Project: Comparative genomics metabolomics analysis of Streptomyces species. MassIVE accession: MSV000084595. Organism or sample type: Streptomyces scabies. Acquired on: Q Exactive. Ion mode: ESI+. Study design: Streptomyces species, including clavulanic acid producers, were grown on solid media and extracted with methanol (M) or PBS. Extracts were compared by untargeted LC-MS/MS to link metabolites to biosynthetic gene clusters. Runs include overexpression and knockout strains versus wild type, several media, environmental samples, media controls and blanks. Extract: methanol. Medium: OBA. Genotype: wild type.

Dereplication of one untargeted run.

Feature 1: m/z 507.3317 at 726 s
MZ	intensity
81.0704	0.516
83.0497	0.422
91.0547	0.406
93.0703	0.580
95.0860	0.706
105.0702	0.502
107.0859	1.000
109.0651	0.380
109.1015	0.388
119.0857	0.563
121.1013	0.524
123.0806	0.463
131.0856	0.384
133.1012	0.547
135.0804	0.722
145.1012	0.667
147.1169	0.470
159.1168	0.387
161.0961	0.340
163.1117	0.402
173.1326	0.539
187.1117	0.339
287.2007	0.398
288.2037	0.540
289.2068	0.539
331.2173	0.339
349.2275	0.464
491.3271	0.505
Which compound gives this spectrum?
Ion formula C29H47O7+; adduct and structure open. Confidence 0.97.
Assigned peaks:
- 81.0704 = C6H9+
- 83.0497 = C5H7O+
- 91.0547 = C7H7+
- 93.0703 = C7H9+
- 95.0860 = C7H11+
- 105.0702 = C8H9+
- 107.0859 = C8H11+
- 109.0651 = C7H9O+
- 109.1015 = C8H13+
- 119.0857 = C9H11+
- 121.1013 = C9H13+
- 123.0806 = C8H11O+
- 131.0856 = C10H11+
- 133.1012 = C10H13+
- 135.0804 = C9H11O+
- 145.1012 = C11H13+
- 147.1169 = C11H15+
- 159.1168 = C12H15+
- 161.0961 = C11H13O+
- 163.1117 = C11H15O+
- 173.1326 = C13H17+
- 187.1117 = C13H15O+
- 287.2007 = C19H27O2+

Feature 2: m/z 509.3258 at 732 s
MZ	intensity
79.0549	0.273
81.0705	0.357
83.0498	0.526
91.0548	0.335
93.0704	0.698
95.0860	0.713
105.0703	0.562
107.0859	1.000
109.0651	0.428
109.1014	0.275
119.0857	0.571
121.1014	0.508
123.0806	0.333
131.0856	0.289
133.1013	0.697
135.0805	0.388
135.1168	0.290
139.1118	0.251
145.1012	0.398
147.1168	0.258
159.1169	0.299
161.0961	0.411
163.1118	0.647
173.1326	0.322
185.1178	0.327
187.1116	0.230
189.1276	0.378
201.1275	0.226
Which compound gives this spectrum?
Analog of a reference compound (C#CCOC(=O)C1(C)CCC2(C)CCC3(C)C(=C2C1)CC(=O)C1C2(C)CCC(OC(C)=O)C(C)(C)C2CCC13C); mass difference -42.0470, -C3H6. So [M+H]+ of C32H44O5. The scaffold is a hypothesis.
Assigned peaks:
- 79.0549 = C6H7+
- 81.0705 = C6H9+
- 83.0498 = C5H7O+
- 91.0548 = C7H7+
- 93.0704 = C7H9+
- 95.0860 = C7H11+
- 105.0703 = C8H9+
- 107.0859 = C8H11+
- 109.0651 = C7H9O+
- 109.1014 = C8H13+
- 119.0857 = C9H11+
- 121.1014 = C9H13+
- 123.0806 = C8H11O+
- 131.0856 = C10H11+
- 133.1013 = C10H13+
- 135.0805 = C9H11O+
- 135.1168 = C10H15+
- 145.1012 = C11H13+
- 147.1168 = C11H15+
- 159.1169 = C12H15+
- 161.0961 = C11H13O+
- 173.1326 = C13H17+

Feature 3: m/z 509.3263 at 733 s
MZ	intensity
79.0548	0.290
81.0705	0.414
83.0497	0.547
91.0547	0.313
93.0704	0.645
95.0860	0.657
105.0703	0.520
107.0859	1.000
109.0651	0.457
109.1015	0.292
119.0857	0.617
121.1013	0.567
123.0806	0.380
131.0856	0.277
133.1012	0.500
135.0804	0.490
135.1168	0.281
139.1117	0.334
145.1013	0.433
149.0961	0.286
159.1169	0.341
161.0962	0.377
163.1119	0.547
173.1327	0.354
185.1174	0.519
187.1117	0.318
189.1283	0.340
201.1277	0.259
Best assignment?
Ion formula probably C32H45O5+. Confidence 0.79.
Assigned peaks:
- 79.0548 = C6H7+
- 81.0705 = C6H9+
- 83.0497 = C5H7O+
- 91.0547 = C7H7+
- 93.0704 = C7H9+
- 95.0860 = C7H11+
- 105.0703 = C8H9+
- 107.0859 = C8H11+
- 109.0651 = C7H9O+
- 109.1015 = C8H13+
- 119.0857 = C9H11+
- 121.1013 = C9H13+
- 123.0806 = C8H11O+
- 131.0856 = C10H11+
- 133.1012 = C10H13+
- 135.0804 = C9H11O+
- 135.1168 = C10H15+
- 139.1117 = C9H15O+
- 145.1013 = C11H13+
- 149.0961 = C10H13O+
- 159.1169 = C12H15+
- 161.0962 = C11H13O+
- 163.1119 = C11H15O+
- 173.1327 = C13H17+
- 185.1174 = C10H17O3+
- 187.1117 = C13H15O+
- 189.1283 = C13H17O+
- 201.1277 = C14H17O+

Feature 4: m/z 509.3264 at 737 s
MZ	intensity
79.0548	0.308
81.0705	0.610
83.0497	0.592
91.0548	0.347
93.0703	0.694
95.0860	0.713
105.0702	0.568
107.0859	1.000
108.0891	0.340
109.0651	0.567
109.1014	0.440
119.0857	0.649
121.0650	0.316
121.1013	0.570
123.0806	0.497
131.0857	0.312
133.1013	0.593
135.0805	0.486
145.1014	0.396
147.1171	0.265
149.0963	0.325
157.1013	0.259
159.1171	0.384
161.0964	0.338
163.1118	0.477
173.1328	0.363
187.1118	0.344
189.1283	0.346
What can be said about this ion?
Ion formula probably C32H45O5+. Confidence 0.79.
Assigned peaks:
- 79.0548 = C6H7+
- 81.0705 = C6H9+
- 83.0497 = C5H7O+
- 91.0548 = C7H7+
- 93.0703 = C7H9+
- 95.0860 = C7H11+
- 105.0702 = C8H9+
- 107.0859 = C8H11+
- 109.0651 = C7H9O+
- 109.1014 = C8H13+
- 119.0857 = C9H11+
- 121.0650 = C8H9O+
- 121.1013 = C9H13+
- 123.0806 = C8H11O+
- 131.0857 = C10H11+
- 133.1013 = C10H13+
- 135.0805 = C9H11O+
- 145.1014 = C11H13+
- 147.1171 = C11H15+
- 149.0963 = C10H13O+
- 157.1013 = C12H13+
- 159.1171 = C12H15+
- 161.0964 = C11H13O+
- 163.1118 = C11H15O+
- 173.1328 = C13H17+
- 187.1118 = C13H15O+
- 189.1283 = C13H17O+

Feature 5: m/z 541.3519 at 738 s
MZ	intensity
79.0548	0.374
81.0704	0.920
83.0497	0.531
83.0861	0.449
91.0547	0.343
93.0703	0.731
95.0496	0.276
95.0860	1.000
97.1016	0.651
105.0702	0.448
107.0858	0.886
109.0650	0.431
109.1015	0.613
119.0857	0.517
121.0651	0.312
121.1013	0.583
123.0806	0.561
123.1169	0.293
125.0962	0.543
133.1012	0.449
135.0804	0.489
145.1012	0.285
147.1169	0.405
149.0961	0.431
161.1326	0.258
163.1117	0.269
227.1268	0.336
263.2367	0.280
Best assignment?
Ion formula C33H49O6+; adduct and structure open. Confidence 0.98.
Assigned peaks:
- 79.0548 = C6H7+
- 81.0704 = C6H9+
- 83.0497 = C5H7O+
- 83.0861 = C6H11+
- 91.0547 = C7H7+
- 93.0703 = C7H9+
- 95.0496 = C6H7O+
- 95.0860 = C7H11+
- 97.1016 = C7H13+
- 105.0702 = C8H9+
- 107.0858 = C8H11+
- 109.0650 = C7H9O+
- 109.1015 = C8H13+
- 119.0857 = C9H11+
- 121.0651 = C8H9O+
- 121.1013 = C9H13+
- 123.0806 = C8H11O+
- 123.1169 = C9H15+
- 125.0962 = C8H13O+
- 133.1012 = C10H13+
- 135.0804 = C9H11O+
- 145.1012 = C11H13+
- 147.1169 = C11H15+
- 149.0961 = C10H13O+
- 161.1326 = C12H17+
- 163.1117 = C11H15O+
- 263.2367 = C18H31O+

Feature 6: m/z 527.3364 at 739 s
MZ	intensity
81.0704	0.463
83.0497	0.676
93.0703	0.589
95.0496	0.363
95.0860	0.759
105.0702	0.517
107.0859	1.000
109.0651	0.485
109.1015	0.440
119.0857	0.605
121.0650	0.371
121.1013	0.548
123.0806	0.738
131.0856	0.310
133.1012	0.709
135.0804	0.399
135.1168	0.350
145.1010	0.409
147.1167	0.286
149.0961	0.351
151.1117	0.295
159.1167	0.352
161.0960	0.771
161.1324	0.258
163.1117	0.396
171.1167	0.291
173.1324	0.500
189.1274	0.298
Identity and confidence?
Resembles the [M+H]+ spectrum of a known compound (COC(=O)C1(C)CCC2(C)CCC3(C)C(=C2C1)CC(=O)C1C2(C)CCC(=O)C(C)(C)C2CCC13C, m/z 483.3469); the precursor differs by +CO2. That gives C32H46O6 ([M+H]+). The scaffold is a hypothesis.
Assigned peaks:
- 81.0704 = C6H9+
- 83.0497 = C5H7O+
- 93.0703 = C7H9+
- 95.0496 = C6H7O+
- 95.0860 = C7H11+
- 105.0702 = C8H9+
- 107.0859 = C8H11+
- 109.0651 = C7H9O+
- 109.1015 = C8H13+
- 119.0857 = C9H11+
- 121.0650 = C8H9O+
- 121.1013 = C9H13+
- 123.0806 = C8H11O+
- 131.0856 = C10H11+
- 133.1012 = C10H13+
- 135.0804 = C9H11O+
- 135.1168 = C10H15+
- 145.1010 = C11H13+
- 147.1167 = C11H15+
- 149.0961 = C10H13O+
- 159.1167 = C12H15+
- 161.0960 = C11H13O+
- 161.1324 = C12H17+
- 163.1117 = C11H15O+
- 171.1167 = C13H15+
- 173.1324 = C13H17+

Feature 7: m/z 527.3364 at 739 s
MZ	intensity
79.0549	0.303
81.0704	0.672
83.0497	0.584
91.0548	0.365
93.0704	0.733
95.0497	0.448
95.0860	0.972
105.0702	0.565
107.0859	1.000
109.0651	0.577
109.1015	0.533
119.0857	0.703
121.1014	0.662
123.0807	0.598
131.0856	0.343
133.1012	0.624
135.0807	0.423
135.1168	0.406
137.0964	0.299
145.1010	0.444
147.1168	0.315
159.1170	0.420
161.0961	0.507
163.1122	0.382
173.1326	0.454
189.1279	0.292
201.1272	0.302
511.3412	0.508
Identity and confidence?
Ion formula probably C32H47O6+. Confidence 0.82.
Assigned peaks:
- 79.0549 = C6H7+
- 81.0704 = C6H9+
- 83.0497 = C5H7O+
- 91.0548 = C7H7+
- 93.0704 = C7H9+
- 95.0497 = C6H7O+
- 95.0860 = C7H11+
- 105.0702 = C8H9+
- 107.0859 = C8H11+
- 109.0651 = C7H9O+
- 109.1015 = C8H13+
- 119.0857 = C9H11+
- 121.1014 = C9H13+
- 123.0807 = C8H11O+
- 131.0856 = C10H11+
- 133.1012 = C10H13+
- 135.0807 = C9H11O+
- 135.1168 = C10H15+
- 137.0964 = C9H13O+
- 145.1010 = C11H13+
- 147.1168 = C11H15+
- 159.1170 = C12H15+
- 161.0961 = C11H13O+
- 163.1122 = C11H15O+
- 173.1326 = C13H17+
- 189.1279 = C13H17O+
- 201.1272 = C14H17O+

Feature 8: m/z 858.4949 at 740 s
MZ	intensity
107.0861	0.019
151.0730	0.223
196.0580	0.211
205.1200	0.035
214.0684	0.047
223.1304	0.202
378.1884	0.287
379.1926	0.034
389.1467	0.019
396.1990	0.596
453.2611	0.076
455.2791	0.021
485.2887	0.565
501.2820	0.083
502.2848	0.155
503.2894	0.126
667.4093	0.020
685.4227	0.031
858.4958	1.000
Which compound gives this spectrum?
C45H73NNaO13+; most likely C45H73NO13 as [M+Na]+. No structure assigned. Class: Macrolides and analogues. Confidence 0.98.
Possible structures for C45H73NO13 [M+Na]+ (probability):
- CC=CC1OC(O)(C(C)C(O)C(C)C2OC(=O)C(OC)=CC(C)=CC(C)C(O)C(CC)CC(C)CC(C)=CC=CC2O)CC(OC2CC(O)C(OC(N)=O)C(C)O2)C1C (in silico) (0.15)
- CC=CC1OC(C(C)C(O)C(C)C2OC(=O)C(OC)=CC(C)=CC(C)C(O)C(C)C(O)C(C)CC(C)=CC=CC2OC)CC(OC2CC(O)C(OC(N)=O)C(C)O2)C1C (0.07)
- other (0.78)
Assigned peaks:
- 151.0730 = C7H12NaO2+
- 196.0580 = C7H11NNaO4+
- 205.1200 = C11H18NaO2+
- 214.0684 = C7H13NNaO5+
- 223.1304 = C11H20NaO3+
- 378.1884 = C18H29NNaO6+
- 396.1990 = C18H31NNaO7+
- 453.2611 = C26H38NaO5+
- 485.2887 = C27H42NaO6+
- 501.2820 = C27H42NaO7+
- 503.2894 = C28H41NO7+•
- 858.4958 = precursor

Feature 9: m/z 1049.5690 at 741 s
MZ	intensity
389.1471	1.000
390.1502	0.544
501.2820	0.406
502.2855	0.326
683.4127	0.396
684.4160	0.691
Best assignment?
No confident match or formula.

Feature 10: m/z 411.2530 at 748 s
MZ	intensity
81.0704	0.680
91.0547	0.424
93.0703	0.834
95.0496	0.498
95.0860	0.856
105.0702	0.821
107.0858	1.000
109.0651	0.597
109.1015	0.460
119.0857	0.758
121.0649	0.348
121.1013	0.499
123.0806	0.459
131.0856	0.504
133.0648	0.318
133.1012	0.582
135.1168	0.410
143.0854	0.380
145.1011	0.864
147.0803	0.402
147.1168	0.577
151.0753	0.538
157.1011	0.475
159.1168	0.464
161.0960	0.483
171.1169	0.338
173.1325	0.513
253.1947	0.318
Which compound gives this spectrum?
Ion formula C26H35O4+; adduct and structure open. Confidence 0.99.
Assigned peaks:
- 81.0704 = C6H9+
- 91.0547 = C7H7+
- 93.0703 = C7H9+
- 95.0496 = C6H7O+
- 95.0860 = C7H11+
- 105.0702 = C8H9+
- 107.0858 = C8H11+
- 109.0651 = C7H9O+
- 109.1015 = C8H13+
- 119.0857 = C9H11+
- 121.0649 = C8H9O+
- 121.1013 = C9H13+
- 123.0806 = C8H11O+
- 131.0856 = C10H11+
- 133.0648 = C9H9O+
- 133.1012 = C10H13+
- 135.1168 = C10H15+
- 143.0854 = C11H11+
- 145.1011 = C11H13+
- 147.0803 = C10H11O+
- 147.1168 = C11H15+
- 151.0753 = C9H11O2+
- 157.1011 = C12H13+
- 159.1168 = C12H15+
- 161.0960 = C11H13O+
- 171.1169 = C13H15+
- 173.1325 = C13H17+
- 253.1947 = C19H25+

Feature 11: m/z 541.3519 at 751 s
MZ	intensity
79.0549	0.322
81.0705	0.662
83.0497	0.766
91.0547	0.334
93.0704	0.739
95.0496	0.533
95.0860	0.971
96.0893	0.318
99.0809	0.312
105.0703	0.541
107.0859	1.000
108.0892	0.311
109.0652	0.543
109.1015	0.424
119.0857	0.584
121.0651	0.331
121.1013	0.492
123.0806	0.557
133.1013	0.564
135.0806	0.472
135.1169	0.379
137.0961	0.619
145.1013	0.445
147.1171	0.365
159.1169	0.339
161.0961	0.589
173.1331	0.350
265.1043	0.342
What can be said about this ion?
Ion formula C33H49O6+; adduct and structure open. Confidence 0.98.
Assigned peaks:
- 79.0549 = C6H7+
- 81.0705 = C6H9+
- 83.0497 = C5H7O+
- 91.0547 = C7H7+
- 93.0704 = C7H9+
- 95.0496 = C6H7O+
- 95.0860 = C7H11+
- 99.0809 = C6H11O+
- 105.0703 = C8H9+
- 107.0859 = C8H11+
- 109.0652 = C7H9O+
- 109.1015 = C8H13+
- 119.0857 = C9H11+
- 121.0651 = C8H9O+
- 121.1013 = C9H13+
- 123.0806 = C8H11O+
- 133.1013 = C10H13+
- 135.0806 = C9H11O+
- 135.1169 = C10H15+
- 137.0961 = C9H13O+
- 145.1013 = C11H13+
- 147.1171 = C11H15+
- 159.1169 = C12H15+
- 161.0961 = C11H13O+
- 173.1331 = C13H17+

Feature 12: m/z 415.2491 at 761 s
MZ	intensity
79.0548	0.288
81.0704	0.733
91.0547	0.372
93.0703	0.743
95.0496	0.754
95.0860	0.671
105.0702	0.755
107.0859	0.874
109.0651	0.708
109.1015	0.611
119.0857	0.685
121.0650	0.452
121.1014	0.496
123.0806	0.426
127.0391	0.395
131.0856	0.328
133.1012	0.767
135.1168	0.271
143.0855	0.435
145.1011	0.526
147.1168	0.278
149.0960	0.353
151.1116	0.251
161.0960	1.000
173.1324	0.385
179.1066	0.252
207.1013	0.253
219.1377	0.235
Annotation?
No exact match. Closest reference: Atranone B, COC1=C(C(C)C)C2CC=C(C)C3OC(C)(O)C4C(=O)OC(=C(C)CCC2(C)OC1=O)C34 ([M+H]+ 447.2377), shifted by -31.9898 (-O2). Likely C25H34O5, observed as [M+H]+. Treat the relationship as a lead only.
Assigned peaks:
- 79.0548 = C6H7+
- 81.0704 = C6H9+
- 91.0547 = C7H7+
- 93.0703 = C7H9+
- 95.0496 = C6H7O+
- 95.0860 = C7H11+
- 105.0702 = C8H9+
- 107.0859 = C8H11+
- 109.0651 = C7H9O+
- 109.1015 = C8H13+
- 119.0857 = C9H11+
- 121.0650 = C8H9O+
- 121.1014 = C9H13+
- 123.0806 = C8H11O+
- 131.0856 = C10H11+
- 133.1012 = C10H13+
- 135.1168 = C10H15+
- 143.0855 = C11H11+
- 145.1011 = C11H13+
- 147.1168 = C11H15+
- 149.0960 = C10H13O+
- 161.0960 = C11H13O+

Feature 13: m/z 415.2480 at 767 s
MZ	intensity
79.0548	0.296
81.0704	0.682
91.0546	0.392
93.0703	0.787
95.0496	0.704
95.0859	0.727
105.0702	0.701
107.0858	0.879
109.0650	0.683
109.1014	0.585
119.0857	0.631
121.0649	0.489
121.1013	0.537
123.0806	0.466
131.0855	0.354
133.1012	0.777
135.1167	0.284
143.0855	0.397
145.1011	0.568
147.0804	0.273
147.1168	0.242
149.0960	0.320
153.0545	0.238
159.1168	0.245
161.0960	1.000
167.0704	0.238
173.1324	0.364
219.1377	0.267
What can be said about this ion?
Ion formula C25H35O5+; adduct and structure open. Confidence 0.98.
Assigned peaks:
- 79.0548 = C6H7+
- 81.0704 = C6H9+
- 91.0546 = C7H7+
- 93.0703 = C7H9+
- 95.0496 = C6H7O+
- 95.0859 = C7H11+
- 105.0702 = C8H9+
- 107.0858 = C8H11+
- 109.0650 = C7H9O+
- 109.1014 = C8H13+
- 119.0857 = C9H11+
- 121.0649 = C8H9O+
- 121.1013 = C9H13+
- 123.0806 = C8H11O+
- 131.0855 = C10H11+
- 133.1012 = C10H13+
- 135.1167 = C10H15+
- 143.0855 = C11H11+
- 145.1011 = C11H13+
- 147.0804 = C10H11O+
- 147.1168 = C11H15+
- 149.0960 = C10H13O+
- 153.0545 = C8H9O3+
- 159.1168 = C12H15+
- 161.0960 = C11H13O+
- 167.0704 = C9H11O3+
- 173.1324 = C13H17+
- 219.1377 = C14H19O2+

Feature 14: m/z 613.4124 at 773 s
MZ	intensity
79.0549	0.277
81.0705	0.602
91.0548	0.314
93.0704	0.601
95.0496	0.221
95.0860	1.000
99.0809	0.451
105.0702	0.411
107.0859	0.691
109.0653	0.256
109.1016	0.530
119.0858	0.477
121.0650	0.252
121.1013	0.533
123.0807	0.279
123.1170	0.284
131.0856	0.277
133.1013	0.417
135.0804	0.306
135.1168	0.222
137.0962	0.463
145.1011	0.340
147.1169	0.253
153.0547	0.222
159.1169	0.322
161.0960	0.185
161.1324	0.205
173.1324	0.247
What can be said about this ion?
Ion formula C37H57O7+; adduct and structure open. Confidence 0.93.
Assigned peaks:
- 79.0549 = C6H7+
- 81.0705 = C6H9+
- 91.0548 = C7H7+
- 93.0704 = C7H9+
- 95.0496 = C6H7O+
- 95.0860 = C7H11+
- 99.0809 = C6H11O+
- 105.0702 = C8H9+
- 107.0859 = C8H11+
- 109.0653 = C7H9O+
- 109.1016 = C8H13+
- 119.0858 = C9H11+
- 121.0650 = C8H9O+
- 121.1013 = C9H13+
- 123.0807 = C8H11O+
- 123.1170 = C9H15+
- 131.0856 = C10H11+
- 133.1013 = C10H13+
- 135.0804 = C9H11O+
- 135.1168 = C10H15+
- 137.0962 = C9H13O+
- 145.1011 = C11H13+
- 147.1169 = C11H15+
- 153.0547 = C8H9O3+
- 159.1169 = C12H15+
- 161.0960 = C11H13O+
- 161.1324 = C12H17+
- 173.1324 = C13H17+

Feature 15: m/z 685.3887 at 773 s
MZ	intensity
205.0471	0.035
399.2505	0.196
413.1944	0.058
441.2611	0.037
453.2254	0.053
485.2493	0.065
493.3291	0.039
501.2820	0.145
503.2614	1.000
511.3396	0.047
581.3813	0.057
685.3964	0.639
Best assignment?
No annotation.

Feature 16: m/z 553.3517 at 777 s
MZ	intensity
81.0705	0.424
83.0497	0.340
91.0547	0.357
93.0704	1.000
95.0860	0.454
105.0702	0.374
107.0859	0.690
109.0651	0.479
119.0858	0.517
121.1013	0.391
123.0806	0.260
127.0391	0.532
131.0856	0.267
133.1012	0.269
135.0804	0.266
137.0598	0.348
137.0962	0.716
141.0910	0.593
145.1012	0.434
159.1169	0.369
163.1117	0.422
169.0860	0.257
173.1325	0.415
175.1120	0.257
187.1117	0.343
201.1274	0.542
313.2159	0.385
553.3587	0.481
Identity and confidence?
Ion formula C34H49O6+; adduct and structure open. Confidence 0.93.
Assigned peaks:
- 81.0705 = C6H9+
- 83.0497 = C5H7O+
- 91.0547 = C7H7+
- 93.0704 = C7H9+
- 95.0860 = C7H11+
- 105.0702 = C8H9+
- 107.0859 = C8H11+
- 109.0651 = C7H9O+
- 119.0858 = C9H11+
- 121.1013 = C9H13+
- 123.0806 = C8H11O+
- 127.0391 = C6H7O3+
- 131.0856 = C10H11+
- 133.1012 = C10H13+
- 135.0804 = C9H11O+
- 137.0598 = C8H9O2+
- 137.0962 = C9H13O+
- 141.0910 = C8H13O2+
- 145.1012 = C11H13+
- 159.1169 = C12H15+
- 163.1117 = C11H15O+
- 169.0860 = C9H13O3+
- 173.1325 = C13H17+
- 175.1120 = C12H15O+
- 187.1117 = C13H15O+
- 201.1274 = C14H17O+
- 313.2159 = C21H29O2+
- 553.3587 = precursor

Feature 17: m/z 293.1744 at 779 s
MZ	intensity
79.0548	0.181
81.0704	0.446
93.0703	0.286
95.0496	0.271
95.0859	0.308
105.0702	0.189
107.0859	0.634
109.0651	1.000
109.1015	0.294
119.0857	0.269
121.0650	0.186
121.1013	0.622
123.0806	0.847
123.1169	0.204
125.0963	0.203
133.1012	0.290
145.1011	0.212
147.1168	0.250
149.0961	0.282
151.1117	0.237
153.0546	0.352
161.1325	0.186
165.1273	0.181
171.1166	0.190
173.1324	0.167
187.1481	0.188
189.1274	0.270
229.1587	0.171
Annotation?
Ion formula C17H25O4+; adduct and structure open. Confidence 0.99.
Assigned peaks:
- 79.0548 = C6H7+
- 81.0704 = C6H9+
- 93.0703 = C7H9+
- 95.0496 = C6H7O+
- 95.0859 = C7H11+
- 105.0702 = C8H9+
- 107.0859 = C8H11+
- 109.0651 = C7H9O+
- 109.1015 = C8H13+
- 119.0857 = C9H11+
- 121.0650 = C8H9O+
- 121.1013 = C9H13+
- 123.0806 = C8H11O+
- 123.1169 = C9H15+
- 125.0963 = C8H13O+
- 133.1012 = C10H13+
- 145.1011 = C11H13+
- 147.1168 = C11H15+
- 149.0961 = C10H13O+
- 151.1117 = C10H15O+
- 153.0546 = C8H9O3+
- 161.1325 = C12H17+
- 165.1273 = C11H17O+
- 171.1166 = C13H15+
- 173.1324 = C13H17+
- 187.1481 = C14H19+
- 189.1274 = C13H17O+
- 229.1587 = C16H21O+

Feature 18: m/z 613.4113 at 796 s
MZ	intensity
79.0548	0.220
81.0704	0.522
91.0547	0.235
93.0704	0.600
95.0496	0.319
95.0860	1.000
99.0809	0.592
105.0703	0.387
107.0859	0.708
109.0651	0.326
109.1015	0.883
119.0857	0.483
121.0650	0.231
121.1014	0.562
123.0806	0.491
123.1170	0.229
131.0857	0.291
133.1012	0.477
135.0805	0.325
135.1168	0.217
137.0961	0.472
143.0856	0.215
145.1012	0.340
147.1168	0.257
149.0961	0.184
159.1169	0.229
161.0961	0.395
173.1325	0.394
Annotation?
Level 3: related to the [M+H]+ ion of carbenoxolone, CC1(C(=O)O)CCC2(C)CCC3(C)C(=CC(=O)C4C5(C)CCC(OC(=O)CCC(=O)O)C(C)(C)C5CCC43C)C2C1, with +C3H6 (+42.0470 Da). Ion C37H57O7+, neutral C37H56O7. Treat the relationship as a lead only.
Assigned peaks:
- 79.0548 = C6H7+
- 81.0704 = C6H9+
- 91.0547 = C7H7+
- 93.0704 = C7H9+
- 95.0496 = C6H7O+
- 95.0860 = C7H11+
- 105.0703 = C8H9+
- 107.0859 = C8H11+
- 109.0651 = C7H9O+
- 109.1015 = C8H13+
- 119.0857 = C9H11+
- 121.0650 = C8H9O+
- 121.1014 = C9H13+
- 123.0806 = C8H11O+
- 123.1170 = C9H15+
- 131.0857 = C10H11+
- 133.1012 = C10H13+
- 135.0805 = C9H11O+
- 135.1168 = C10H15+
- 137.0961 = C9H13O+
- 143.0856 = C11H11+
- 145.1012 = C11H13+
- 147.1168 = C11H15+
- 149.0961 = C10H13O+
- 159.1169 = C12H15+
- 161.0961 = C11H13O+
- 173.1325 = C13H17+

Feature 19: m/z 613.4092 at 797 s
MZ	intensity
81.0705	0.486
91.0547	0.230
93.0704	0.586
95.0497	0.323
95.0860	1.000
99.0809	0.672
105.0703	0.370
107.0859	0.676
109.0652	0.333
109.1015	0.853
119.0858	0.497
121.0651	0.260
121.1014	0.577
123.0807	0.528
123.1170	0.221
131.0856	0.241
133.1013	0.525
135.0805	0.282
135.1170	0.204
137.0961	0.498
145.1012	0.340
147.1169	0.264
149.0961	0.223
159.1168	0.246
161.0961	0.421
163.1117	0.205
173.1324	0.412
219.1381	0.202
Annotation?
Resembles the [M+H]+ spectrum of carbenoxolone (CC1(C(=O)O)CCC2(C)CCC3(C)C(=CC(=O)C4C5(C)CCC(OC(=O)CCC(=O)O)C(C)(C)C5CCC43C)C2C1, m/z 571.3629); the precursor differs by +C3H6. Likely C37H56O7, observed as [M+H]+. The scaffold is a hypothesis.
Assigned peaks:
- 81.0705 = C6H9+
- 91.0547 = C7H7+
- 93.0704 = C7H9+
- 95.0497 = C6H7O+
- 95.0860 = C7H11+
- 105.0703 = C8H9+
- 107.0859 = C8H11+
- 109.0652 = C7H9O+
- 109.1015 = C8H13+
- 119.0858 = C9H11+
- 121.0651 = C8H9O+
- 121.1014 = C9H13+
- 123.0807 = C8H11O+
- 123.1170 = C9H15+
- 131.0856 = C10H11+
- 133.1013 = C10H13+
- 135.0805 = C9H11O+
- 135.1170 = C10H15+
- 137.0961 = C9H13O+
- 145.1012 = C11H13+
- 147.1169 = C11H15+
- 149.0961 = C10H13O+
- 159.1168 = C12H15+
- 161.0961 = C11H13O+
- 163.1117 = C11H15O+
- 173.1324 = C13H17+

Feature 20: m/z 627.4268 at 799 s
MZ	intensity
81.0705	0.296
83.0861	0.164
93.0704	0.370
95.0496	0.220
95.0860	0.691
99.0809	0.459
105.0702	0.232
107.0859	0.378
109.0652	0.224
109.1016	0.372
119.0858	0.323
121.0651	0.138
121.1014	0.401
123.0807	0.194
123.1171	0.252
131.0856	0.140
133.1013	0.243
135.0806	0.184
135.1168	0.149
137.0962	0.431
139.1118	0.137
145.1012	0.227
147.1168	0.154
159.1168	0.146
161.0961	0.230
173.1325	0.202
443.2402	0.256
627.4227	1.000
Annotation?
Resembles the [M+H]+ spectrum of carbenoxolone (CC1(C(=O)O)CCC2(C)CCC3(C)C(=CC(=O)C4C5(C)CCC(OC(=O)CCC(=O)O)C(C)(C)C5CCC43C)C2C1, m/z 571.3629); the precursor differs by +C4H8. Likely C38H58O7, observed as [M+H]+. The scaffold is a hypothesis.
Assigned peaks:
- 81.0705 = C6H9+
- 83.0861 = C6H11+
- 93.0704 = C7H9+
- 95.0496 = C6H7O+
- 95.0860 = C7H11+
- 105.0702 = C8H9+
- 107.0859 = C8H11+
- 109.0652 = C7H9O+
- 109.1016 = C8H13+
- 119.0858 = C9H11+
- 121.0651 = C8H9O+
- 121.1014 = C9H13+
- 123.0807 = C8H11O+
- 123.1171 = C9H15+
- 131.0856 = C10H11+
- 133.1013 = C10H13+
- 135.0806 = C9H11O+
- 135.1168 = C10H15+
- 139.1118 = C9H15O+
- 145.1012 = C11H13+
- 147.1168 = C11H15+
- 159.1168 = C12H15+
- 161.0961 = C11H13O+
- 173.1325 = C13H17+
- 627.4227 = precursor

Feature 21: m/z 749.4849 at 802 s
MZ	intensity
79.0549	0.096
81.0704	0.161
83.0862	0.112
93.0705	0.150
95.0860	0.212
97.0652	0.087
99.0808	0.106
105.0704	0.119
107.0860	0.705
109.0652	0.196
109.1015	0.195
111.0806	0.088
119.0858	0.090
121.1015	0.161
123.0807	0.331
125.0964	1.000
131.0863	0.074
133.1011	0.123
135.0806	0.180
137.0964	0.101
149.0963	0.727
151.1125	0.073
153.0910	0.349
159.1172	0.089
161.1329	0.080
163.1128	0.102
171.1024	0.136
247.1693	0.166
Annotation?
Ion formula C42H69O11+; adduct and structure open. Confidence 0.96.
Assigned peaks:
- 79.0549 = C6H7+
- 81.0704 = C6H9+
- 83.0862 = C6H11+
- 93.0705 = C7H9+
- 95.0860 = C7H11+
- 97.0652 = C6H9O+
- 99.0808 = C6H11O+
- 105.0704 = C8H9+
- 107.0860 = C8H11+
- 109.0652 = C7H9O+
- 109.1015 = C8H13+
- 111.0806 = C7H11O+
- 119.0858 = C9H11+
- 121.1015 = C9H13+
- 123.0807 = C8H11O+
- 125.0964 = C8H13O+
- 131.0863 = C10H11+
- 133.1011 = C10H13+
- 135.0806 = C9H11O+
- 137.0964 = C9H13O+
- 149.0963 = C10H13O+
- 151.1125 = C10H15O+
- 153.0910 = C9H13O2+
- 159.1172 = C12H15+
- 161.1329 = C12H17+
- 163.1128 = C11H15O+
- 171.1024 = C9H15O3+
- 247.1693 = C16H23O2+

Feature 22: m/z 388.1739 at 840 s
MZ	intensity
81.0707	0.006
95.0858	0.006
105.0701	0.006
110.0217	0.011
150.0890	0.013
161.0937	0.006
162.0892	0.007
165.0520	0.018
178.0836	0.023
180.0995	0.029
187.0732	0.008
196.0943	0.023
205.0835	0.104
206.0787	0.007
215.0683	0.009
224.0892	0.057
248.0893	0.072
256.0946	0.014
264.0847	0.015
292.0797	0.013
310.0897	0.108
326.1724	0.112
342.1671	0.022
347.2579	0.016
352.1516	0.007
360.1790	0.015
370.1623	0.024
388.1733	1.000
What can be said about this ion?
C19H27NNaO6+; most likely C19H27NO6 as [M+Na]+. No structure assigned. Confidence 0.92.
Possible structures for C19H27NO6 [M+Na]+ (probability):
- Harzianic acid, CCCC=CC=CC(O)=C1C(=O)C(CC(O)(C(=O)O)C(C)C)N(C)C1=O (0.44)
- CCCC=CC=CC(O)=C1C(=O)NC(CC(O)(C(=O)O)C(C)CC)C1=O (in silico) (0.03)
- other (0.53)
Assigned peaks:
- 81.0707 = C6H9+
- 95.0858 = C7H11+
- 105.0701 = C8H9+
- 110.0217 = C3H5NNaO2+
- 150.0890 = C7H13NNaO+
- 161.0937 = C9H14NaO+
- 162.0892 = C8H13NNaO+
- 165.0520 = C7H10NaO3+
- 178.0836 = C8H13NNaO2+
- 180.0995 = C8H15NNaO2+
- 187.0732 = C10H12NaO2+
- 196.0943 = C8H15NNaO3+
- 205.0835 = C10H14NaO3+
- 206.0787 = C9H13NNaO3+
- 215.0683 = C11H12NaO3+
- 224.0892 = C9H15NNaO4+
- 248.0893 = C11H15NNaO4+
- 256.0946 = C13H15NNaO3+
- 264.0847 = C11H15NNaO5+
- 292.0797 = C12H15NNaO6+
- 326.1724 = C18H25NNaO3+
- 360.1790 = C18H27NNaO5+
- 370.1623 = C19H25NNaO5+
- 388.1733 = precursor
